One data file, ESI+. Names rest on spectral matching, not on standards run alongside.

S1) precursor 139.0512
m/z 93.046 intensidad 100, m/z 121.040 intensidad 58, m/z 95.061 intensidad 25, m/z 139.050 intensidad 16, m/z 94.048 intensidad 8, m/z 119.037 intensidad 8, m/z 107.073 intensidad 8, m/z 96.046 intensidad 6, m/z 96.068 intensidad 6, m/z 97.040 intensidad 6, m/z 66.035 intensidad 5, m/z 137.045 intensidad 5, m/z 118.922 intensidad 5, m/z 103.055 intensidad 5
C6H6N2O2, [M+H]+: Urocanic acid or an isomer (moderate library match). O=C(O)C=Cc1c[nH]cn1. Compound class: Azoles. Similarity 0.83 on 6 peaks. tR 0.2 min.
Peak assignments: 66.035 = C4H4N+ | 93.046 = C5H5N2+ | 95.061 = C5H7N2+ | 97.040 = C4H5N2O+ | 121.040 = C6H5N2O+

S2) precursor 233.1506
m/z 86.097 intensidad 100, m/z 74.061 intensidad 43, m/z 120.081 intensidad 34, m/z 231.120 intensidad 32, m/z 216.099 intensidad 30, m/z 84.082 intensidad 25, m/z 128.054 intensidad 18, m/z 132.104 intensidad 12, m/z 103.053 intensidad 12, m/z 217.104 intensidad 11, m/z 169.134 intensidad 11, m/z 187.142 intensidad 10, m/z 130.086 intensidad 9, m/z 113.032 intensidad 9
Ion C10H21N2O4+, likely [M+H]+ of C10H20N2O4; structure open. tR 0.6 min.
Candidates for C10H20N2O4 [M+H]+, with the chance of each: Thr-Ile, CCC(C)C(NC(=O)C(N)C(C)O)C(=O)O 17% | Threonylleucine, CC(C)CC(NC(=O)C(N)C(C)O)C(=O)O 6% | something else 77%
Peak assignments: 74.061 = C3H8NO+ | 84.082 = C5H10N+ | 86.097 = C5H12N+ | 103.053 = C8H7+ | 120.081 = C8H10N+ | 130.086 = C6H12NO2+ | 169.134 = C9H17N2O+

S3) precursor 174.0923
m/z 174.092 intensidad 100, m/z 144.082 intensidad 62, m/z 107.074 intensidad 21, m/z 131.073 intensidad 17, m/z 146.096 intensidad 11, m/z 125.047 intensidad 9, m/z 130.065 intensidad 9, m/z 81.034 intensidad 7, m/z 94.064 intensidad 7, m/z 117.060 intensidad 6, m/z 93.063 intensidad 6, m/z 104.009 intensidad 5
The ion is C11H12NO+. tR 0.6 min.
Candidates, with the chance of each: C[n+]1cccc(Cc2ccco2)c1 as [M]+ (in silico) 6% | 5-(furan-2-ylmethyl)-2-methylpyridine, Cc1ccc(Cc2ccco2)cn1 as [M+H]+ 4% | something else 90%
Peak assignments: 81.034 = C5H5O+ | 94.064 = C6H8N+ | 130.065 = C9H8N+ | 144.082 = C10H10N+ | 146.096 = C10H12N+ | 174.092 = C11H12NO+ (precursor)

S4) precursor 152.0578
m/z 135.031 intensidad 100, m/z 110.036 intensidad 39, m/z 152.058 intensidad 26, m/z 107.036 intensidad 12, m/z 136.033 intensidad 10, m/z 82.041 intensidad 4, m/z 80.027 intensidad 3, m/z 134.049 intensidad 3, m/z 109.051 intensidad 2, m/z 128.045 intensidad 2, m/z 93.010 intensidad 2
The ion is C5H6N5O+. Likely class: Imidazopyrimidines. tR 0.7 min.
Peak assignments: 107.036 = C4H3N4+ | 110.036 = C4H4N3O+ | 135.031 = C5H3N4O+ | 152.058 = C5H6N5O+ (precursor)

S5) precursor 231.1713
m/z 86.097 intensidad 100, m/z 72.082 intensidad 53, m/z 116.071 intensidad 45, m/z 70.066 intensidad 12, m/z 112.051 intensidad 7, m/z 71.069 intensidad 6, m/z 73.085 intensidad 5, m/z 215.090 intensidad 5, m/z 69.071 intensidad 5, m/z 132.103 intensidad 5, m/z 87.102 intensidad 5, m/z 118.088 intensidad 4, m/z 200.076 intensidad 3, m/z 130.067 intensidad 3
Ion C11H23N2O3+, likely [M+H]+ of C11H22N2O3; structure open. tR 0.8 min.
Peak assignments: 69.071 = C5H9+ | 70.066 = C4H8N+ | 72.082 = C4H10N+ | 86.097 = C5H12N+ | 116.071 = C5H10NO2+ | 132.103 = C6H14NO2+

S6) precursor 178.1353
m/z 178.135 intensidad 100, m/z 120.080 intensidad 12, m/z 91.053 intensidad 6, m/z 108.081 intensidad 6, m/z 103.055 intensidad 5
Ion C10H16N3+, likely [M+H]+ of C10H15N3; structure open. tR 1.3 min.
Candidates for C10H15N3 [M+H]+, with the chance of each: CC(N)=NCc1cccc(CN)c1 44% | something else 56%
Peak assignments: 91.053 = C7H7+ | 103.055 = C8H7+ | 108.081 = C7H10N+ | 120.080 = C8H10N+ | 178.135 = C10H16N3+ (precursor)

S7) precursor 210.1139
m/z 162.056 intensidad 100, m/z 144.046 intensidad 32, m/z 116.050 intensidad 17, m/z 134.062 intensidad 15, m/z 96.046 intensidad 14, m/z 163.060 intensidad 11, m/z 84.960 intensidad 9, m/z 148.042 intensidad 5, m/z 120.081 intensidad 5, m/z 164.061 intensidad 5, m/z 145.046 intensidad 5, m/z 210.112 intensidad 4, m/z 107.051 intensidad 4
The ion is C11H16NO3+. tR 1.4 min.
Peak assignments: 96.046 = C5H6NO+ | 107.051 = C7H7O+ | 116.050 = C8H6N+ | 120.081 = C8H10N+ | 134.062 = C8H8NO+ | 144.046 = C9H6NO+ | 162.056 = C9H8NO2+ | 210.112 = C11H16NO3+ (precursor)

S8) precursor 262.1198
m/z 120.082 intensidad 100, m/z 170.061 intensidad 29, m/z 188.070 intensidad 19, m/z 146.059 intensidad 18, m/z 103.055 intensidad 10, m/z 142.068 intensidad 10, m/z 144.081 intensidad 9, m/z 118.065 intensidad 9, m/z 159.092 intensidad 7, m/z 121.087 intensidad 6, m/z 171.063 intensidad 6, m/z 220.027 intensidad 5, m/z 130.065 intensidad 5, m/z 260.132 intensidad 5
Ion C13H16N3O3+, likely [M+H]+ of C13H15N3O3; structure open. Likely class: Carboxylic acids and derivatives. tR 1.5 min.
Candidates for C13H15N3O3 [M+H]+, with the chance of each: Glycyl-tryptophan, NCC(=O)NC(Cc1c[nH]c2ccccc12)C(=O)O 36% | something else 64%
Peak assignments: 103.055 = C8H7+ | 118.065 = C8H8N+ | 120.082 = C8H10N+ | 130.065 = C9H8N+ | 144.081 = C10H10N+ | 146.059 = C9H8NO+ | 159.092 = C10H11N2+ | 170.061 = C11H8NO+ | 188.070 = C11H10NO2+

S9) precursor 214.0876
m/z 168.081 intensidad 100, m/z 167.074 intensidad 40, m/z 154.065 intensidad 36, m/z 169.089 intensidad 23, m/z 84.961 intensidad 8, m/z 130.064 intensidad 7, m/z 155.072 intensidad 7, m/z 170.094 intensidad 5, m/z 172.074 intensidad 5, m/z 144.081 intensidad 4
Ion C13H12NO2+, likely [M+H]+ of C13H11NO2; structure open. tR 1.6 min.
Candidates for C13H11NO2 [M+H]+, with the chance of each: 5-(1H-indol-3-yl)penta-2,4-dienoic acid, O=C(O)C=CC=Cc1c[nH]c2ccccc12 6% | 2-(3H-pyrrolo[1,2-a]indol-3-yl)acetic acid, O=C(O)CC1C=Cn2c1cc1ccccc12 5% | something else 89%
Peak assignments: 130.064 = C9H8N+ | 144.081 = C10H10N+ | 154.065 = C11H8N+ | 168.081 = C12H10N+

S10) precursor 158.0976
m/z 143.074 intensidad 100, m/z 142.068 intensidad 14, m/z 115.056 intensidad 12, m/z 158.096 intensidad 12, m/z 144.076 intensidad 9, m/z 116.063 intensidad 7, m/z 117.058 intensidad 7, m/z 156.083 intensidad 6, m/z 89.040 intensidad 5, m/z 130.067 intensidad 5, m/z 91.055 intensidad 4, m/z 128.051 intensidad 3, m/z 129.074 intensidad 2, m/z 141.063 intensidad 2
The ion is C11H12N+. May be an in-source fragment. tR 1.7 min.
Peak assignments: 89.040 = C7H5+ | 115.056 = C9H7+ | 130.067 = C9H8N+ | 158.096 = C11H12N+ (precursor)

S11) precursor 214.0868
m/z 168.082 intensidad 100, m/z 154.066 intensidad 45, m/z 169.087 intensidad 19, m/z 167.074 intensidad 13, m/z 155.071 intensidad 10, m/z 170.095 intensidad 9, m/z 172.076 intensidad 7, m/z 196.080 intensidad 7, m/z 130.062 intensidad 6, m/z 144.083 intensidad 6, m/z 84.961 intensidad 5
Ion C13H12NO2+, likely [M+H]+ of C13H11NO2; structure open. tR 2.2 min.
Peak assignments: 154.066 = C11H8N+ | 168.082 = C12H10N+ | 172.076 = C11H10NO+

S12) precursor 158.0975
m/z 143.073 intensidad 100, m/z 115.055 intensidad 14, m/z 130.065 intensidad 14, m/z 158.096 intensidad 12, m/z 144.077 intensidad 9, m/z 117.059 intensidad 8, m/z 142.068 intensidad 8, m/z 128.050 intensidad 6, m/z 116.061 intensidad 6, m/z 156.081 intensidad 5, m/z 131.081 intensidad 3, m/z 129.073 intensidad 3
The ion is C11H12N+. May be an in-source fragment. tR 2.3 min.
Peak assignments: 115.055 = C9H7+ | 128.050 = C9H6N+ | 130.065 = C9H8N+ | 158.096 = C11H12N+ (precursor)

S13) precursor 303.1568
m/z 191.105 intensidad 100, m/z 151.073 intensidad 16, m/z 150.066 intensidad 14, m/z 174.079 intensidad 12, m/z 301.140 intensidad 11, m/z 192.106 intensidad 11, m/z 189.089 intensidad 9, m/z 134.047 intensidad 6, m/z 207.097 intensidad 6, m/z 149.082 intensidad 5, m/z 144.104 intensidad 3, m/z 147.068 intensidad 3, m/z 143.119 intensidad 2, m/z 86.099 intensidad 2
Ion C14H19N6O2+, likely [M+H]+ of C14H18N6O2; structure open. tR 2.3 min.
Candidates for C14H18N6O2 [M+H]+, with the chance of each: Nc1nc(NC2CC2)c2ncn(C3C=CC(CO)C3O)c2n1 30% | Nc1nc(NC2CC2)c2ncn(C=C3CC3(CO)CO)c2n1 9% | something else 61%
Peak assignments: 134.047 = C5H4N5+ | 149.082 = C7H9N4+ | 150.066 = C7H8N3O+ | 189.089 = C8H9N6+ | 207.097 = C8H11N6O+

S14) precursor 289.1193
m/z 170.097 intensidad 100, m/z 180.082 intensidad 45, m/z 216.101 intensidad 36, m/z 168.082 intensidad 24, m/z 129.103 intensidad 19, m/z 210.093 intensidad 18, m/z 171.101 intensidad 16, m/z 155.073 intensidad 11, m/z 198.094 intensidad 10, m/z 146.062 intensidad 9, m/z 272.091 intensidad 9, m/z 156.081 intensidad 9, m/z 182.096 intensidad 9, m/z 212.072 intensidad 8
Ion C15H17N2O4+, likely [M+H]+ of C15H16N2O4; structure open. tR 2.3 min.
Candidates for C15H16N2O4 [M+H]+, with the chance of each: O=C(O)CCC1NC(C(=O)O)Cc2c1[nH]c1ccccc21 49% | O=C(O)CCC1(C(=O)O)NCCc2c1[nH]c1ccccc21 9% | something else 42%
Peak assignments: 146.062 = C9H8NO+ | 156.081 = C11H10N+ | 168.082 = C12H10N+ | 170.097 = C12H12N+ | 180.082 = C13H10N+ | 182.096 = C13H12N+ | 198.094 = C13H12NO+ | 210.093 = C14H12NO+ | 212.072 = C13H10NO2+ | 216.101 = C13H14NO2+ | 272.091 = C15H14NO4+

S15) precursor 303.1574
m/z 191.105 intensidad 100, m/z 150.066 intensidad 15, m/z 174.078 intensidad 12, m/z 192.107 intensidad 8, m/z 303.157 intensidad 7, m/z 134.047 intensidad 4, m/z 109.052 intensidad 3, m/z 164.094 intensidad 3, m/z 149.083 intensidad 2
Ion C14H19N6O2+, likely [M+H]+ of C14H18N6O2; structure open. tR 2.6 min.
Candidates for C14H18N6O2 [M+H]+, with the chance of each: Nc1nc(NC2CC2)c2ncn(C3C=CC(CO)C3O)c2n1 30% | Nc1nc(NC2CC2)c2ncn(C=C3CC3(CO)CO)c2n1 9% | something else 61%
Peak assignments: 150.066 = C7H8N3O+ | 174.078 = C8H8N5+ | 303.157 = C14H19N6O2+ (precursor)

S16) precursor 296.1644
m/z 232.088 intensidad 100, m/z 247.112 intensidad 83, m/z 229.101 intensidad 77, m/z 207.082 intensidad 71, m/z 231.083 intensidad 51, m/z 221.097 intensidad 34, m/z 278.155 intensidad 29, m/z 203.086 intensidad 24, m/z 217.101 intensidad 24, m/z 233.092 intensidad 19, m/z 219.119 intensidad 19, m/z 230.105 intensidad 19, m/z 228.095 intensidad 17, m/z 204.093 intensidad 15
Ion C19H22NO2+, likely [M+H]+ of C19H21NO2; structure open. Likely class: Dibenzocycloheptenes. tR 3.2 min.
Peak assignments: 203.086 = C16H11+ | 207.082 = C15H11O+ | 217.101 = C17H13+ | 219.119 = C17H15+ | 221.097 = C16H13O+ | 229.101 = C18H13+ | 247.112 = C18H15O+ | 278.155 = C19H20NO+

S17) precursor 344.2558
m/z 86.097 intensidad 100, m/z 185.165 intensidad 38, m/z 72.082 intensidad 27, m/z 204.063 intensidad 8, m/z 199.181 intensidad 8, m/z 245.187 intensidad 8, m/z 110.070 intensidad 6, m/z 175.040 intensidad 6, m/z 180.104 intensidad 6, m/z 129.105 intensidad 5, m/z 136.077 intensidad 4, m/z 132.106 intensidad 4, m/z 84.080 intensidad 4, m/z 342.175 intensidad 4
Ion C17H34N3O4+, likely [M+H]+ of C17H33N3O4; structure open. Likely class: Polypeptides. tR 3.2 min.
Peak assignments: 72.082 = C4H10N+ | 84.080 = C5H10N+ | 86.097 = C5H12N+ | 110.070 = C5H8N3+ | 136.077 = C8H10NO+ | 175.040 = C10H7O3+ | 180.104 = C10H14NO2+ | 185.165 = C10H21N2O+ | 199.181 = C11H23N2O+ | 245.187 = C12H25N2O3+

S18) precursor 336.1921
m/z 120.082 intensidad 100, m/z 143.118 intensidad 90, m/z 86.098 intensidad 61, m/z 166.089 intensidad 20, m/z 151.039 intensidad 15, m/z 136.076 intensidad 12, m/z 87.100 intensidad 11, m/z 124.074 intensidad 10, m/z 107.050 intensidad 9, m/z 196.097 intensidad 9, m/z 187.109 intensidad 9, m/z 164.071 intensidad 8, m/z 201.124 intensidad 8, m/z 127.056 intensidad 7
Ion C17H26N3O4+, likely [M+H]+ of C17H25N3O4; structure open. tR 3.3 min.
Candidates for C17H25N3O4 [M+H]+, with the chance of each: Gly-Leu-Phe, CC(C)CC(NC(=O)CN)C(=O)NC(Cc1ccccc1)C(=O)O 30% | Leu-Gly-Phe, CC(C)CC(N)C(=O)NCC(=O)NC(Cc1ccccc1)C(=O)O 17% | something else 53%
Peak assignments: 86.098 = C5H12N+ | 107.050 = C7H7O+ | 120.082 = C8H10N+ | 124.074 = C7H10NO+ | 127.056 = C10H7+ | 136.076 = C8H10NO+ | 143.118 = C7H15N2O+ | 151.039 = C8H7O3+ | 164.071 = C9H10NO2+ | 166.089 = C9H12NO2+ | 187.109 = C8H15N2O3+ | 196.097 = C10H14NO3+ | 201.124 = C9H17N2O3+

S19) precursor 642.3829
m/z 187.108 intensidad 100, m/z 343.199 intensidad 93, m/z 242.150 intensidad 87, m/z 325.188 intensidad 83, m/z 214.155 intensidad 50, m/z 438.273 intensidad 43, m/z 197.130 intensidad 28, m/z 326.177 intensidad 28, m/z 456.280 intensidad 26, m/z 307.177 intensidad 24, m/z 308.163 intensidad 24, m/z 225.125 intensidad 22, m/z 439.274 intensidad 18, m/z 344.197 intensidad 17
Ion C29H52N7O9+, likely [M+H]+ of C29H51N7O9; structure open. tR 3.3 min.
Peak assignments: 187.108 = C8H15N2O3+ | 197.130 = C10H17N2O2+ | 214.155 = C10H20N3O2+ | 225.125 = C11H17N2O3+ | 242.150 = C11H20N3O3+

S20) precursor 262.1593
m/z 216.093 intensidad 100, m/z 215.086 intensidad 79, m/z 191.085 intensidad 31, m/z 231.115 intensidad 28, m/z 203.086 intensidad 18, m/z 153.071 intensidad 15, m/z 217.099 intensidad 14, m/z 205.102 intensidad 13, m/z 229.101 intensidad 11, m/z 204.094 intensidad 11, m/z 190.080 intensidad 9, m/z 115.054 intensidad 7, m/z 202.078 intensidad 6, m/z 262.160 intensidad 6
The ion is C19H20N+. Likely class: Dibenzocycloheptenes. tR 3.5 min.
Peak assignments: 115.054 = C9H7+ | 153.071 = C12H9+ | 191.085 = C15H11+ | 203.086 = C16H11+ | 205.102 = C16H13+ | 231.115 = C18H15+ | 262.160 = C19H20N+ (precursor)

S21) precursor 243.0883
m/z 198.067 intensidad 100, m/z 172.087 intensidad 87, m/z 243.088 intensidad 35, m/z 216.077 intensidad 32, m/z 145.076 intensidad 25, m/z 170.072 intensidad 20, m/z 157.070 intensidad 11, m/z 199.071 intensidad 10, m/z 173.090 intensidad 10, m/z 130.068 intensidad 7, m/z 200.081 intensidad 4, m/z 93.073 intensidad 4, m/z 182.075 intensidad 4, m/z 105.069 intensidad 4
Level 2: lumichrome | C12H10N4O2 | [M+H]+ | Cc1cc2nc3[nH]c(=O)[nH]c(=O)c3nc2cc1C. (Pteridines and derivatives). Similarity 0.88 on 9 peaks. tR 3.5 min.
Peak assignments: 145.076 = C9H9N2+ | 170.072 = C10H8N3+ | 172.087 = C10H10N3+ | 198.067 = C11H8N3O+ | 200.081 = C11H10N3O+ | 216.077 = C11H10N3O2+ | 243.088 = C12H11N4O2+ (precursor)

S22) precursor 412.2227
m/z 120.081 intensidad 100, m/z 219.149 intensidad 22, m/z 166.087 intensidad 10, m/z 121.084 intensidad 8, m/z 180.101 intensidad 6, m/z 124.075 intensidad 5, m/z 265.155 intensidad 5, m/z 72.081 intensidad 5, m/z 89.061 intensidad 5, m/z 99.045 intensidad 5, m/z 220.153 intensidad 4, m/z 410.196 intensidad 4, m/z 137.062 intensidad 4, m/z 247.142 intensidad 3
Ion C23H30N3O4+, likely [M+H]+ of C23H29N3O4; structure open. tR 3.6 min.
Candidates for C23H29N3O4 [M+H]+, with the chance of each: Val-Phe-Phe, CC(C)C(N)C(=O)NC(Cc1ccccc1)C(=O)NC(Cc1ccccc1)C(=O)O 22% | Phe-Val-Phe, CC(C)C(NC(=O)C(N)Cc1ccccc1)C(=O)NC(Cc1ccccc1)C(=O)O 7% | something else 71%
Peak assignments: 72.081 = C4H10N+ | 99.045 = C5H7O2+ | 120.081 = C8H10N+ | 124.075 = C7H10NO+ | 166.087 = C9H12NO2+ | 180.101 = C10H14NO2+ | 219.149 = C13H19N2O+ | 265.155 = C14H21N2O3+

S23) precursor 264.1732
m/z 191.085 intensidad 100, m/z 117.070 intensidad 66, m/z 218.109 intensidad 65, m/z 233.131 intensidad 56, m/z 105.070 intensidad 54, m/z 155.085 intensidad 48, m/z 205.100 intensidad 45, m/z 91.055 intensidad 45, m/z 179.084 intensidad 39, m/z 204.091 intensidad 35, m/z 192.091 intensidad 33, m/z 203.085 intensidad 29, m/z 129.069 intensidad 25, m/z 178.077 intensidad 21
The ion is C19H22N+. Likely class: Dibenzocycloheptenes. tR 4.4 min.
Peak assignments: 91.055 = C7H7+ | 105.070 = C8H9+ | 117.070 = C9H9+ | 129.069 = C10H9+ | 155.085 = C12H11+ | 179.084 = C14H11+ | 191.085 = C15H11+ | 205.100 = C16H13+ | 233.131 = C18H17+

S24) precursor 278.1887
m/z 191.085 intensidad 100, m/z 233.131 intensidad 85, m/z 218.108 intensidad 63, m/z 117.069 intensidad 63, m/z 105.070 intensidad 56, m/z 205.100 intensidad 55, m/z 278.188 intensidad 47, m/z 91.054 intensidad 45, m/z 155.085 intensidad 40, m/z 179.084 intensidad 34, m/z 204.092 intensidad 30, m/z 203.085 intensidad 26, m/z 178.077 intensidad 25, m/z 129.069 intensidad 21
The ion is C20H24N+. Likely class: Dibenzocycloheptenes. tR 4.5 min.
Peak assignments: 91.054 = C7H7+ | 105.070 = C8H9+ | 117.069 = C9H9+ | 129.069 = C10H9+ | 155.085 = C12H11+ | 179.084 = C14H11+ | 191.085 = C15H11+ | 205.100 = C16H13+ | 233.131 = C18H17+ | 278.188 = C20H24N+ (precursor)

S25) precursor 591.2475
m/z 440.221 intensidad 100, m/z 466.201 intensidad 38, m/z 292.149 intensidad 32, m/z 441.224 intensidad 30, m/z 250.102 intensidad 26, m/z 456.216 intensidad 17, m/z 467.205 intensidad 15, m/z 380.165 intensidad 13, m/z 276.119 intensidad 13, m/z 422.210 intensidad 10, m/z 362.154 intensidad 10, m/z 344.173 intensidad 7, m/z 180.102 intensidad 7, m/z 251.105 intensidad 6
Ion C33H36FN2O7+, likely [M+H]+ of C33H35FN2O7; structure open. Likely class: Pyrroles. tR 4.7 min.
Candidates for C33H35FN2O7 [M+H]+, with the chance of each: CC(C)c1c(C(=O)Nc2ccc(O)cc2O)c(-c2ccccc2)c(-c2ccc(F)cc2)n1CCC(O)CC(O)CC(=O)O 19% | CC(C)c1c(C(=O)Nc2ccc(O)c(O)c2)c(-c2ccccc2)c(-c2ccc(F)cc2)n1CCC(O)CC(O)CC(=O)O (in silico) 10% | something else 71%
Peak assignments: 250.102 = C17H13FN+ | 276.119 = C19H15FN+ | 292.149 = C20H19FN+ | 344.173 = C16H26NO7+

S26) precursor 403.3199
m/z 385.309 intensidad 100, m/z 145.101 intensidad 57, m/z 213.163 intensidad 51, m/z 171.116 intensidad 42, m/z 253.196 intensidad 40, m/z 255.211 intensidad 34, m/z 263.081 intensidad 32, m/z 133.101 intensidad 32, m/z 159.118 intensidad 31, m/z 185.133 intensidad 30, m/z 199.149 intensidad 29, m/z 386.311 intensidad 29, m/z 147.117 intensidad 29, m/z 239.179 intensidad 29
Ion C26H43O3+, likely [M+H-2H2O]+ of C26H46O5; structure open. Likely class: Steroids and steroid derivatives. tR 5.1 min.
Candidates for C26H46O5 [M+H-2H2O]+, with the chance of each: CC(CCC(O)CCO)C1CCC2C3C(O)CC4CC(O)CCC4(C)C3CC(O)C12C 20% | CC(CC(O)CCCO)C1CCC2C3C(O)CC4CC(O)CCC4(C)C3CC(O)C12C 10% | CC(CCCC(O)CO)C1CCC2C3C(O)CC4CC(O)CCC4(C)C3CC(O)C12C (in silico) 7% | CC(O)C(O)CCC(C)C1CCC2C3C(O)CC4CC(O)CCC4(C)C3CC(O)C12C 7% | something else 56%
Peak assignments: 133.101 = C10H13+ | 145.101 = C11H13+ | 147.117 = C11H15+ | 159.118 = C12H15+ | 171.116 = C13H15+ | 185.133 = C14H17+ | 199.149 = C15H19+ | 213.163 = C16H21+ | 255.211 = C19H27+ | 385.309 = C26H41O2+

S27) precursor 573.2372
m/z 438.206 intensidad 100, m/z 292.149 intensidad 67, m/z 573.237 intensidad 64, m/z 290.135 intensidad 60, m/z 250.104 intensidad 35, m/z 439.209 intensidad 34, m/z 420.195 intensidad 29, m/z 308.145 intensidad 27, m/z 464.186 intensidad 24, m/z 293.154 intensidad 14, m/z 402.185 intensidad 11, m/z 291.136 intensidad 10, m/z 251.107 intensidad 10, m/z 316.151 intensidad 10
Ion C33H34FN2O6+, likely [M+H]+ of C33H33FN2O6; structure open. tR 5.2 min.
Peak assignments: 250.104 = C17H13FN+ | 290.135 = C20H17FN+ | 292.149 = C20H19FN+ | 316.151 = C22H19FN+ | 573.237 = C33H34FN2O6+ (precursor)

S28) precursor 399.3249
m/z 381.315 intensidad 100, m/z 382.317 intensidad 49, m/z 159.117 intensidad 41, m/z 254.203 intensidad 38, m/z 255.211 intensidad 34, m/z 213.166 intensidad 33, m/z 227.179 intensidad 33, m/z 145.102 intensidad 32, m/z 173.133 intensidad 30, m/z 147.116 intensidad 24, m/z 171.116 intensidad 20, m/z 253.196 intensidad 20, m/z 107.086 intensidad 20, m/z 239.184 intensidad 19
The ion is C27H43O2+. Likely class: Steroids and steroid derivatives. tR 5.3 min.
Peak assignments: 107.086 = C8H11+ | 145.102 = C11H13+ | 147.116 = C11H15+ | 159.117 = C12H15+ | 171.116 = C13H15+ | 173.133 = C13H17+ | 213.166 = C16H21+ | 227.179 = C17H23+ | 253.196 = C19H25+ | 255.211 = C19H27+ | 381.315 = C27H41O+

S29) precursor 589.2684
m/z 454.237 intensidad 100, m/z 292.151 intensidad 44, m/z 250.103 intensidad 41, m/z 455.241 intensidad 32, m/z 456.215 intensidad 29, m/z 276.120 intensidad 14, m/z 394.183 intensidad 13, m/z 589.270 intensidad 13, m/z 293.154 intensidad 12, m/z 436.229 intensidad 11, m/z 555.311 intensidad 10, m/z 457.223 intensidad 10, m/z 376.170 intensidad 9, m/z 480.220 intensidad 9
Ion C34H38FN2O6+, likely [M+H]+ of C34H37FN2O6; structure open. Likely class: Pyrroles. tR 5.4 min.
Candidates for C34H37FN2O6 [M+H]+, with the chance of each: COC(=O)CC(O)CC(O)CCn1c(-c2ccc(F)cc2)c(-c2ccccc2)c(C(=O)Nc2ccc(O)cc2)c1C(C)C (in silico) 6% | COC(=O)CC(O)CC(O)CCn1c(-c2ccc(F)cc2)c(-c2ccccc2)c(C(=O)Nc2ccccc2O)c1C(C)C (in silico) 6% | something else 88%
Peak assignments: 250.103 = C17H13FN+ | 276.120 = C19H15FN+ | 292.151 = C20H19FN+ | 589.270 = C34H38FN2O6+ (precursor)

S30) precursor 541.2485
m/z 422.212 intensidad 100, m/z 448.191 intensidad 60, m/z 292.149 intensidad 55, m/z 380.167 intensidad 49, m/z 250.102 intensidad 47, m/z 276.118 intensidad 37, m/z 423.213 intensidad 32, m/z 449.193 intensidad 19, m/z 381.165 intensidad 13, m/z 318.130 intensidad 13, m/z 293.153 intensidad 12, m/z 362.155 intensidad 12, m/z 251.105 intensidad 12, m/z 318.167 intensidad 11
The ion is C33H34FN2O4+. tR 6.1 min.
Peak assignments: 250.102 = C17H13FN+ | 276.118 = C19H15FN+ | 292.149 = C20H19FN+ | 318.167 = C22H21FN+

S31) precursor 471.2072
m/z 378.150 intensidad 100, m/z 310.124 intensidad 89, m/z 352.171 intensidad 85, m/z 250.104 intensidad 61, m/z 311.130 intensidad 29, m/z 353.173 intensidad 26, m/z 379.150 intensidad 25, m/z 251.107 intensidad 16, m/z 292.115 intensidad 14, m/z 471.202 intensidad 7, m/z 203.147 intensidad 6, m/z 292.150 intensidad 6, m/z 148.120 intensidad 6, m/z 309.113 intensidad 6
Ion C29H28FN2O3+, likely [M+H]+ of C29H27FN2O3; structure open. tR 6.2 min.
Candidates for C29H27FN2O3 [M+H]+, with the chance of each: CC(C)c1c(C(=O)Nc2ccccc2)c(-c2ccccc2)c(-c2ccc(F)cc2)n1CCC(=O)O (in silico) 18% | something else 82%
Peak assignments: 250.104 = C17H13FN+ | 292.150 = C20H19FN+

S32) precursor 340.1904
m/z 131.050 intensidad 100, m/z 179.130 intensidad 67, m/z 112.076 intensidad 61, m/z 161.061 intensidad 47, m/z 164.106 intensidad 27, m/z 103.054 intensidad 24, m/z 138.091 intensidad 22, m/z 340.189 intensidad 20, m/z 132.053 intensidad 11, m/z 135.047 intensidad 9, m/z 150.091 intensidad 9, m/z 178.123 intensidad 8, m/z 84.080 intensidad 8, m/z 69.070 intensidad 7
The ion is C21H26NO3+. Likely class: Benzodioxoles. tR 6.4 min.
Peak assignments: 69.070 = C5H9+ | 84.080 = C5H10N+ | 103.054 = C8H7+ | 112.076 = C6H10NO+ | 131.050 = C9H7O+ | 138.091 = C8H12NO+ | 150.091 = C9H12NO+ | 161.061 = C10H9O2+ | 164.106 = C10H14NO+ | 178.123 = C11H16NO+ | 340.189 = C21H26NO3+ (precursor)

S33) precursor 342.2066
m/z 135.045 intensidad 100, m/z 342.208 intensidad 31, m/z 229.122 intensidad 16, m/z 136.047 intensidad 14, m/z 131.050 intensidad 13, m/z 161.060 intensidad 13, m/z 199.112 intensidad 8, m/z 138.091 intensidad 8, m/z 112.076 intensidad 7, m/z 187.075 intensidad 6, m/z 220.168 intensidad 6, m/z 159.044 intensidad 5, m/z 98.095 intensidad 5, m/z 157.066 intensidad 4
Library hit: Pipernonaline; C21H27NO3; [M+H]+; O=C(C=CCCCCC=Cc1ccc2c(c1)OCO2)N1CCCCC1. Belongs to Organoheterocyclic compounds / Benzodioxoles. tR 6.6 min.
Peak assignments: 98.095 = C6H12N+ | 112.076 = C6H10NO+ | 131.050 = C9H7O+ | 135.045 = C8H7O2+ | 138.091 = C8H12NO+ | 157.066 = C11H9O+ | 159.044 = C10H7O2+ | 161.060 = C10H9O2+ | 187.075 = C12H11O2+ | 199.112 = C14H15O+ | 220.168 = C14H22NO+ | 229.122 = C15H17O2+ | 342.208 = C21H28NO3+ (precursor)

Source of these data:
Species: Homo sapiens
MS platform: maXis
Preparation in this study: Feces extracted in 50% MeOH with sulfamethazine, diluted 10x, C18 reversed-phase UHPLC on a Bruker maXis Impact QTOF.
This injection: extract: 50% methanol; material: feces; clinical group: HIV infection with opioid and methamphetamine addiction; method: C18 RP-UHPLC, Bruker maXis Impact; treatment: no buffer
Project: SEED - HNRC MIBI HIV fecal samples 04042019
